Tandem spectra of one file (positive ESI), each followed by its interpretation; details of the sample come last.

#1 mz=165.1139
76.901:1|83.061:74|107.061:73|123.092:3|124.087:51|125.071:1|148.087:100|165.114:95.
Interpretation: The ion is C8H13N4+. Confidence 1.00. Eluted at 562 s.
Peak formulas, by exact mass: m/z 83.061 C4H7N2+ loss of C4H6N2; m/z 107.061 C6H7N2+ loss of C2H6N2; m/z 124.087 C6H10N3+ loss of C2H3N; m/z 148.087 C8H10N3+ loss of NH3; m/z 165.114 C8H13N4+ precursor

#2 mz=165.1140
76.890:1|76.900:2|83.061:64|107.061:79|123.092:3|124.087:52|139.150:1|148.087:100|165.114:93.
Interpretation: The ion is C8H13N4+. Confidence 1.00. Eluted at 546 s.
Peak formulas, by exact mass: m/z 83.061 C4H7N2+ loss of C4H6N2; m/z 107.061 C6H7N2+ loss of C2H6N2; m/z 124.087 C6H10N3+ loss of C2H3N; m/z 148.087 C8H10N3+ loss of NH3; m/z 165.114 C8H13N4+ precursor

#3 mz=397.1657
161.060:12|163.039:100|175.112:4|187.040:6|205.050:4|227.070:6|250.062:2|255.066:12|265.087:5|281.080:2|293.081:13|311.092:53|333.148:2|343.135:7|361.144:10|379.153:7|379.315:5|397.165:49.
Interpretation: The ion is C23H25O6+. Confidence 0.98. Eluted at 265 s.
Peak formulas, by exact mass: m/z 161.060 C10H9O2+; m/z 163.039 C9H7O3+; m/z 187.040 C11H7O3+; m/z 255.066 C15H11O4+; m/z 265.087 C17H13O3+; m/z 293.081 C18H13O4+; m/z 311.092 C18H15O5+ loss of C5H10O; m/z 343.135 C23H19O3+ loss of 3 H2O; m/z 361.144 C23H21O4+ loss of 2 H2O; m/z 397.165 C23H25O6+ precursor

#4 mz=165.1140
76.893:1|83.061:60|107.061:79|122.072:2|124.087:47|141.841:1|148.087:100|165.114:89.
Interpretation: The ion is C8H13N4+. Confidence 1.00. Eluted at 531 s.
Peak formulas, by exact mass: m/z 83.061 C4H7N2+ loss of C4H6N2; m/z 107.061 C6H7N2+ loss of C2H6N2; m/z 124.087 C6H10N3+ loss of C2H3N; m/z 148.087 C8H10N3+ loss of NH3; m/z 165.114 C8H13N4+ precursor

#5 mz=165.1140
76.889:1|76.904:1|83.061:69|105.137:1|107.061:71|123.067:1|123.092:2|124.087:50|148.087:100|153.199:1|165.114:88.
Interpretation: The ion is C8H13N4+. Confidence 1.00. Eluted at 557 s.
Peak formulas, by exact mass: m/z 83.061 C4H7N2+ loss of C4H6N2; m/z 107.061 C6H7N2+ loss of C2H6N2; m/z 124.087 C6H10N3+ loss of C2H3N; m/z 148.087 C8H10N3+ loss of NH3; m/z 165.114 C8H13N4+ precursor

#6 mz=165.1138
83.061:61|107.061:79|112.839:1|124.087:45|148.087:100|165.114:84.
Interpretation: The ion is C8H13N4+. Confidence 1.00. Eluted at 536 s.
Peak formulas, by exact mass: m/z 83.061 C4H7N2+ loss of C4H6N2; m/z 107.061 C6H7N2+ loss of C2H6N2; m/z 124.087 C6H10N3+ loss of C2H3N; m/z 148.087 C8H10N3+ loss of NH3; m/z 165.114 C8H13N4+ precursor

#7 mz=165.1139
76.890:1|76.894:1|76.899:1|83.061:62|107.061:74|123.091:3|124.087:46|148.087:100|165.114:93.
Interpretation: The ion is C8H13N4+. Confidence 1.00. Eluted at 541 s.
Peak formulas, by exact mass: m/z 83.061 C4H7N2+ loss of C4H6N2; m/z 107.061 C6H7N2+ loss of C2H6N2; m/z 124.087 C6H10N3+ loss of C2H3N; m/z 148.087 C8H10N3+ loss of NH3; m/z 165.114 C8H13N4+ precursor

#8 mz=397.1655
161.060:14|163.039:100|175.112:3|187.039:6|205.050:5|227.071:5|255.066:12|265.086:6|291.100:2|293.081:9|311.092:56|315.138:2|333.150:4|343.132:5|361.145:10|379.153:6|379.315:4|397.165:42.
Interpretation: The ion is C23H25O6+. Confidence 0.98. Eluted at 260 s.
Peak formulas, by exact mass: m/z 161.060 C10H9O2+; m/z 163.039 C9H7O3+; m/z 187.039 C11H7O3+; m/z 205.050 C11H9O4+; m/z 227.071 C14H11O3+; m/z 255.066 C15H11O4+; m/z 311.092 C18H15O5+ loss of C5H10O; m/z 361.145 C23H21O4+ loss of 2 H2O; m/z 397.165 C23H25O6+ precursor

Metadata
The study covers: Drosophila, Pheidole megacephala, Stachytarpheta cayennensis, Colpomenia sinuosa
Acquired on: Q Exactive
Preparation in this study: C18 reverse phase LC-MS, Q Exactive, positive electrospray.
Latitude and longitude as deposited: 21.62 N, 158.01 W
Method: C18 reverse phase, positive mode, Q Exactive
Extract: methanol-water (7:3)
Study: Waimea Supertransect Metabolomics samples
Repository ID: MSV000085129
